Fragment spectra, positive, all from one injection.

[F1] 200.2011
strong (>30%): 200.2007 [C12H26NO+ precursor]
medium (5-30%): 57.0700 [C4H9+] 71.0492 [C4H7O+] 74.0963 [C4H12N+] 88.0758 [C4H10NO+] 130.1591 [C8H20N+ (loss of C4H6O)] 144.1381 [C8H18NO+ (loss of C4H8)]
weak (<5%): 70.0653 [C4H8N+] 125.1003
What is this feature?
C12H26NO+; most likely C12H25NO as [M+H]+. No structure assigned. (p = 0.99). Retention 7.0 min.
Structure candidates for C12H25NO [M+H]+, most likely first: N,N-dibutylbutanamide, CCCCN(CCCC)C(=O)CCC, p=0.47; other, p=0.53

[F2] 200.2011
strong (>30%): 200.2007 [C12H26NO+ precursor]
medium (5-30%): 50.9565 57.0702 [C4H9+] 71.0493 [C4H7O+] 75.0997 88.0755 [C4H10NO+] 115.8361 130.1593 [C8H20N+ (loss of C4H6O)] 144.1387 [C8H18NO+ (loss of C4H8)] 154.8640
What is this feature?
C12H26NO+; most likely C12H25NO as [M+H]+. No structure assigned. (p = 0.94). Retention 7.2 min.
Structure candidates for C12H25NO [M+H]+, most likely first: N,N-dibutylbutanamide, CCCCN(CCCC)C(=O)CCC, p=0.47; other, p=0.53

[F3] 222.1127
strong (>30%): 58.0654 [C3H8N+] 91.0543 [C7H7+] 119.0492 [C8H7O+] 135.0442 [C8H7O2+ (loss of C4H9NO)] 178.1228 [C11H16NO+ (loss of CO2)] 222.1123 [C12H16NO3+ precursor]
medium (5-30%): 59.0731 107.0490 [C7H7O+] 118.0413 [C8H6O+•] 163.0391 [C9H7O3+ (loss of C3H9N)]
Which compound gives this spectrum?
Ion formula C12H16NO3+; adduct and structure open. (p = 1.00). Retention 7.2 min.

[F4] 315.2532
strong (>30%): 121.1013 [C9H13+] 139.1116 [C9H15O+] 203.1280 [C10H19O4+] 259.1897 [C14H27O4+ from *OC(=O)CCCCCCCCC(=O)OCCCC]
medium (5-30%): 69.0700 [C5H9+] 81.0699 [C6H9+] 93.0697 [C7H9+] 95.0855 [C7H11+] 97.1012 [C7H13+] 149.0599
Identity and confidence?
Dibutyl sebacate, C18H34O4, [M+H]+, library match (level 2). SMILES CCCCOC(=O)CCCCCCCCC(=O)OCCCC. (Lipids and lipid-like molecules / Fatty Acyls). Retention 7.3 min.

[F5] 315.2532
strong (>30%): 69.0699 [C5H9+] 121.1013 [C9H13+] 139.1118 [C9H15O+] 203.1279 [C10H19O4+] 259.1899 [C14H27O4+ from *OC(=O)CCCCCCCCC(=O)OCCCC]
medium (5-30%): 57.0701 [C4H9+ from *CCCC] 81.0698 [C6H9+] 93.0699 [C7H9+] 95.0856 [C7H11+] 97.1013 [C7H13+]
Annotation?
C18H34O4, seen as [M+H]+. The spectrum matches Dibutyl sebacate, CCCCOC(=O)CCCCCCCCC(=O)OCCCC (MSI level 2). (Fatty Acyls). Retention 7.3 min.

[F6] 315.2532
strong (>30%): 69.0699 [C5H9+] 121.1013 [C9H13+] 139.1121 [C9H15O+] 203.1280 [C10H19O4+] 259.1911 [C14H27O4+ from *OC(=O)CCCCCCCCC(=O)OCCCC]
medium (5-30%): 81.0698 [C6H9+] 93.0698 [C7H9+] 95.0855 [C7H11+] 97.1012 [C7H13+] 149.0599
Annotation?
Level 2: Dibutyl sebacate | C18H34O4 | [M+H]+ | CCCCOC(=O)CCCCCCCCC(=O)OCCCC. (Lipids and lipid-like molecules / Fatty Acyls). Retention 7.2 min.

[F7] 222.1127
strong (>30%): 58.0654 [C3H8N+] 91.0542 [C7H7+] 119.0493 [C8H7O+] 135.0440 [C8H7O2+ (loss of C4H9NO)] 178.1224 [C11H16NO+ (loss of CO2)] 222.1124 [C12H16NO3+ precursor]
medium (5-30%): 59.0733 107.0490 [C7H7O+] 118.0413 [C8H6O+•] 163.0390 [C9H7O3+ (loss of C3H9N)]
Identity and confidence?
Ion formula C12H16NO3+; adduct and structure open. (p = 1.00). Retention 7.0 min.

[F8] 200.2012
strong (>30%): 200.2010 [C12H26NO+ precursor]
medium (5-30%): 57.0700 [C4H9+] 74.0964 [C4H12N+] 88.0758 [C4H10NO+] 128.9505 130.1589 [C8H20N+ (loss of C4H6O)] 144.1384 [C8H18NO+ (loss of C4H8)] 153.9562
weak (<5%): 131.9741 160.0769
What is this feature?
C12H26NO+; most likely C12H25NO as [M+H]+. No structure assigned. (p = 0.94). Retention 7.2 min.
Structure candidates for C12H25NO [M+H]+, most likely first: N,N-dibutylbutanamide, CCCCN(CCCC)C(=O)CCC, p=0.47; other, p=0.53

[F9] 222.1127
strong (>30%): 58.0654 [C3H8N+] 91.0542 [C7H7+] 119.0491 [C8H7O+] 135.0438 [C8H7O2+ (loss of C4H9NO)] 222.1124 [C12H16NO3+ precursor]
medium (5-30%): 59.0732 107.0493 [C7H7O+] 118.0414 [C8H6O+•] 163.0390 [C9H7O3+ (loss of C3H9N)] 178.1228 [C11H16NO+ (loss of CO2)]
What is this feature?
Ion formula C12H16NO3+; adduct and structure open. (p = 1.00). Retention 7.0 min.

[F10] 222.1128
strong (>30%): 58.0654 [C3H8N+] 91.0542 [C7H7+] 119.0492 [C8H7O+] 135.0441 [C8H7O2+ (loss of C4H9NO)] 178.1228 [C11H16NO+ (loss of CO2)] 222.1122 [C12H16NO3+ precursor]
medium (5-30%): 59.0731 107.0488 [C7H7O+] 118.0413 [C8H6O+•] 163.0387 [C9H7O3+ (loss of C3H9N)]
What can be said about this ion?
Ion formula C12H16NO3+; adduct and structure open. (p = 1.00). Retention 7.3 min.

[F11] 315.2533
strong (>30%): 121.1011 [C9H13+] 139.1117 [C9H15O+] 203.1277 [C10H19O4+] 259.1903 [C14H27O4+ from *OC(=O)CCCCCCCCC(=O)OCCCC]
medium (5-30%): 67.0544 [C5H7+] 69.0701 [C5H9+] 81.0698 [C6H9+] 93.0698 [C7H9+] 97.0647 [C6H9O+] 97.1012 [C7H13+]
Annotation?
[M+H]+, C18H34O4, CCCCOC(=O)CCCCCCCCC(=O)OCCCC, Dibutyl sebacate [level 2]. Compound class: Fatty Acyls. Retention 7.2 min.

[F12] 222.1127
strong (>30%): 58.0654 [C3H8N+] 91.0543 [C7H7+] 119.0493 [C8H7O+] 135.0439 [C8H7O2+ (loss of C4H9NO)] 178.1227 [C11H16NO+ (loss of CO2)] 222.1124 [C12H16NO3+ precursor]
medium (5-30%): 59.0732 107.0489 [C7H7O+] 118.0414 [C8H6O+•] 163.0386 [C9H7O3+ (loss of C3H9N)]
What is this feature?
Ion formula C12H16NO3+; adduct and structure open. (p = 1.00). Retention 7.4 min.

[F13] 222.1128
strong (>30%): 58.0654 [C3H8N+] 91.0543 [C7H7+] 119.0493 [C8H7O+] 178.1228 [C11H16NO+ (loss of CO2)] 222.1127 [C12H16NO3+ precursor]
medium (5-30%): 59.0732 107.0491 [C7H7O+] 118.0412 [C8H6O+•] 135.0443 [C8H7O2+ (loss of C4H9NO)] 163.0389 [C9H7O3+ (loss of C3H9N)]
What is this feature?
Ion formula C12H16NO3+; adduct and structure open. (p = 1.00). Retention 7.2 min.

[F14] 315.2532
strong (>30%): 121.1012 [C9H13+] 139.1120 [C9H15O+] 203.1280 [C10H19O4+] 259.1897 [C14H27O4+ from *OC(=O)CCCCCCCCC(=O)OCCCC]
medium (5-30%): 69.0702 [C5H9+] 81.0699 [C6H9+] 93.0699 [C7H9+] 95.0857 [C7H11+] 97.0649 [C6H9O+] 149.0961 [C10H13O+]
Identity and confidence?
[M+H]+, C18H34O4, CCCCOC(=O)CCCCCCCCC(=O)OCCCC, Dibutyl sebacate [level 2]. Belongs to Lipids and lipid-like molecules > Fatty Acyls. Retention 7.0 min.

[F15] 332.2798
strong (>30%): 119.0856 [C9H11+] 259.1899 [C14H27O4+ (loss of C4H11N)]
medium (5-30%): 91.0542 [C7H7+] 97.1007 [C7H13+] 121.1010 [C9H13+] 139.1115 [C9H15O+] 203.1282 [C10H19O4+] 212.2374 [C14H30N+]
weak (<5%): 93.0700 [C7H9+] 225.1211
Which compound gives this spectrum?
Ion formula C18H38NO4+; adduct and structure open. Class: Fatty Acyls. (p = 0.96). Retention 7.0 min.

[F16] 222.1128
strong (>30%): 58.0654 [C3H8N+] 91.0543 [C7H7+] 119.0493 [C8H7O+] 135.0442 [C8H7O2+ (loss of C4H9NO)] 178.1230 [C11H16NO+ (loss of CO2)] 222.1124 [C12H16NO3+ precursor]
medium (5-30%): 107.0490 [C7H7O+] 118.0413 [C8H6O+•] 163.0388 [C9H7O3+ (loss of C3H9N)]
weak (<5%): 59.0733
Annotation?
Ion formula C12H16NO3+; adduct and structure open. (p = 1.00). Retention 7.1 min.

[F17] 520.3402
strong (>30%): 86.0965 [C5H12N+] 184.0734 [C5H15NO4P+]
medium (5-30%): 60.0811 [C3H10N+] 124.9999 [C2H6O4P+] 520.3392 [C26H51NO7P+ precursor]
weak (<5%): 104.1068
Identity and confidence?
LPC 18:2, C26H50NO7P, [M+H]+; lysophosphatidylcholine by its class-specific fragments. Retention 7.2 min.

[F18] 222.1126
strong (>30%): 58.0653 [C3H8N+] 91.0543 [C7H7+] 119.0491 [C8H7O+] 135.0442 [C8H7O2+ (loss of C4H9NO)] 178.1230 [C11H16NO+ (loss of CO2)] 222.1123 [C12H16NO3+ precursor]
medium (5-30%): 59.0732 107.0493 [C7H7O+] 118.0413 [C8H6O+•] 163.0392 [C9H7O3+ (loss of C3H9N)]
What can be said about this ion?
Ion formula C12H16NO3+; adduct and structure open. (p = 1.00). Retention 7.3 min.

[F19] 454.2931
strong (>30%): 313.2737 [C19H37O3+]
medium (5-30%): 57.0337 [C3H5O+] 57.0701 [C4H9+] 71.0856 [C5H11+] 81.0699 [C6H9+] 85.1014 [C6H13+] 95.0856 [C7H11+]
weak (<5%): 67.0546 [C5H7+] 83.0857 [C6H11+] 97.1017 [C7H13+]
What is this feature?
LPE 16:0, C21H44NO7P, [M+H]+; lysophosphatidylethanolamine by its class-specific fragments. The spectrum gives chain length, not branching or attachment site. Retention 7.4 min.

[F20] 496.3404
strong (>30%): 86.0964 [C5H12N+] 184.0734 [C5H15NO4P+]
medium (5-30%): 60.0810 [C3H10N+] 124.9999 [C2H6O4P+]
weak (<5%): 104.1071 496.3383 [C24H51NO7P+ precursor]
Best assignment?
[M+H]+ of LPC 16:0, C24H50NO7P (rule-based lipid annotation). Branching and the place of the chain on the backbone are not determined. Retention 7.4 min.

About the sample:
Sample origin: Homo sapiens
Acquired on: Q Exactive
Treatment: before Trikafta
Clinical group: cystic fibrosis
Project: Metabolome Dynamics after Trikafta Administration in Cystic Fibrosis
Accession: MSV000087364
